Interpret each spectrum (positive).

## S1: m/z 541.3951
  57.034   4 (C3H5O+)
  59.050   100 (C3H7O+)
  81.988   3
  101.060   21 (C5H9O2+)
  117.091   24 (C6H13O2+)
  508.762   4
-> [M+H]+ of C27H56O10: PPG (9), CC(O)COC(C)COC(C)COC(C)COC(C)COC(C)COC(C)COC(C)COC(C)CO, or an isomer much like it. Likely class: Organooxygen compounds. Observed at 12 s.
Candidates for C27H56O10 [M+H]+, with the chance of each: PPG (9), CC(O)COC(C)COC(C)COC(C)COC(C)COC(C)COC(C)COC(C)COC(C)CO: 0.47; other: 0.53

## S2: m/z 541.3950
  57.034   5 (C3H5O+)
  59.050   100 (C3H7O+)
  73.040   2
  99.045   5 (C5H7O2+)
  101.060   20 (C5H9O2+)
  115.076   3
  117.091   16 (C6H13O2+)
  120.050   3
  195.875   3
  245.005   3
-> [M+H]+ of C27H56O10: PPG (9), CC(O)COC(C)COC(C)COC(C)COC(C)COC(C)COC(C)COC(C)COC(C)CO, or an isomer much like it. Likely class: Organooxygen compounds. Observed at 23 s.
Candidates for C27H56O10 [M+H]+, with the chance of each: PPG (9), CC(O)COC(C)COC(C)COC(C)COC(C)COC(C)COC(C)COC(C)COC(C)CO: 0.47; other: 0.53

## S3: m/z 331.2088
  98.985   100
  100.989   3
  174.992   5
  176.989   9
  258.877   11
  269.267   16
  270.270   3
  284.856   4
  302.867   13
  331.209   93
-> Ion C15H32NaO6+, likely [M+Na]+ of C15H32O6; structure open. Likely class: Organooxygen compounds. This ion alone may not settle the call. Observed at 15 s.

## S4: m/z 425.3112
  57.034   7 (C3H5O+)
  59.050   100 (C3H7O+)
  101.060   13
  115.076   4 (C6H11O2+)
  117.091   19 (C6H13O2+)
  266.248   4
-> [M+H]+ of PPG (7) (C21H44O8); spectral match. CC(O)COC(C)COC(C)COC(C)COC(C)COC(C)COC(C)CO. (Organooxygen compounds). Observed at 10 s.

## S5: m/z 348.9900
  139.015   40
  196.974   19 (C3H8ClNaO4P+)
  215.023   11
  236.926   3
  256.878   4
  272.873   21
  272.982   100
  273.988   3
  313.013   6
  348.990   72 (precursor)
-> C9H18Cl3O4P, seen as [M+Na]+. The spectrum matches Tris(1-chloro-2-propyl)phosphate, CC(CCl)OP(=O)(OC(C)CCl)OC(C)CCl (MSI level 2). Compound class: Organic acids and derivatives / Organic phosphoric acids and derivatives. Observed at 8 s.

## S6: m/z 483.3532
  57.034   10 (C3H5O+)
  59.050   100 (C3H7O+)
  101.060   23 (C5H9O2+)
  117.091   24 (C6H13O2+)
  157.083   2
-> [M+H]+ of C24H50O9: PPG (8), CC(O)COC(C)COC(C)COC(C)COC(C)COC(C)COC(C)COC(C)CO, or an isomer much like it. Likely class: Organooxygen compounds. Observed at 19 s.
Candidates for C24H50O9 [M+H]+, with the chance of each: PPG (8), CC(O)COC(C)COC(C)COC(C)COC(C)COC(C)COC(C)COC(C)CO: 0.44; other: 0.56

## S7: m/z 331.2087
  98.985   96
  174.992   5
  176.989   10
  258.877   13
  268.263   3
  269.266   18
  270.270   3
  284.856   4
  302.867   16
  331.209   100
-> Ion C15H32NaO6+, likely [M+Na]+ of C15H32O6; structure open. Likely class: Organooxygen compounds. This ion alone may not settle the call. Observed at 21 s.

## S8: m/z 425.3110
  57.034   8 (C3H5O+)
  59.050   100 (C3H7O+)
  101.060   17 (C5H9O2+)
  117.091   18 (C6H13O2+)
  266.248   5
-> [M+H]+ of C21H44O8: PPG (7), CC(O)COC(C)COC(C)COC(C)COC(C)COC(C)COC(C)CO, or an isomer much like it. Likely class: Organooxygen compounds. Observed at 16 s.
Candidates for C21H44O8 [M+H]+, with the chance of each: PPG (7), CC(O)COC(C)COC(C)COC(C)COC(C)COC(C)COC(C)CO: 0.49; other: 0.51

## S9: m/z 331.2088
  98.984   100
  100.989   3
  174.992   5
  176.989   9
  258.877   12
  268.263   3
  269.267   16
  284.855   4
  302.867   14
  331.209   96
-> Ion C15H32NaO6+, likely [M+Na]+ of C15H32O6; structure open. Likely class: Organooxygen compounds. This ion alone may not settle the call. Observed at 9 s.

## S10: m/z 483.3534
  57.034   6 (C3H5O+)
  59.050   100 (C3H7O+)
  101.060   20
  117.091   17 (C6H13O2+)
  374.755   2
-> PPG (8), C24H50O9, [M+H]+, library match (level 2). SMILES CC(O)COC(C)COC(C)COC(C)COC(C)COC(C)COC(C)COC(C)CO. Belongs to Organic oxygen compounds / Organooxygen compounds. Observed at 14 s.

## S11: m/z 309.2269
  57.034   6 (C3H5O+)
  59.050   100 (C3H7O+)
  101.060   2
  117.091   14 (C6H13O2+)
  250.886   2
  266.897   3
  280.849   5
  294.837   7
-> Ion C15H33O6+, likely [M+H]+ of C15H32O6; structure open. Likely class: Organooxygen compounds. Observed at 24 s.
Candidates for C15H32O6 [M+H]+, with the chance of each: PPG (5), CC(O)COC(C)COC(C)COC(C)COC(C)CO: 0.28; CC(O)COCC(C)OC(C)COCC(C)OC(C)CO: 0.08; CC(O)COC(C)COCC(C)OCC(C)OCC(C)O: 0.04; OCCCOCCCOCCCOCCCOCCCO: 0.03; other: 0.57

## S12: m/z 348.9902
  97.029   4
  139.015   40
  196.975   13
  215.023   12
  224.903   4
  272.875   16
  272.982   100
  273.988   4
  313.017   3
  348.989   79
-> Tris(1-chloro-2-propyl)phosphate, C9H18Cl3O4P, [M+Na]+, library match (level 2). SMILES CC(CCl)OP(=O)(OC(C)CCl)OC(C)CCl. Belongs to Organic acids and derivatives > Organic phosphoric acids and derivatives. Observed at 20 s.

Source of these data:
Organism or sample type: Bathymodiolus brooksi
Instrument: Q Exactive
Preparation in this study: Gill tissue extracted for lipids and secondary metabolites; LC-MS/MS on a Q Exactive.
Study design: Gill tissue from different Bathymodiolus mussel species was extracted to profile lipids and secondary metabolites by LC-MS/MS. The design compares species, with several individuals per species.
Material: gill tissue
Title: Bathymodiolus comp
Accession: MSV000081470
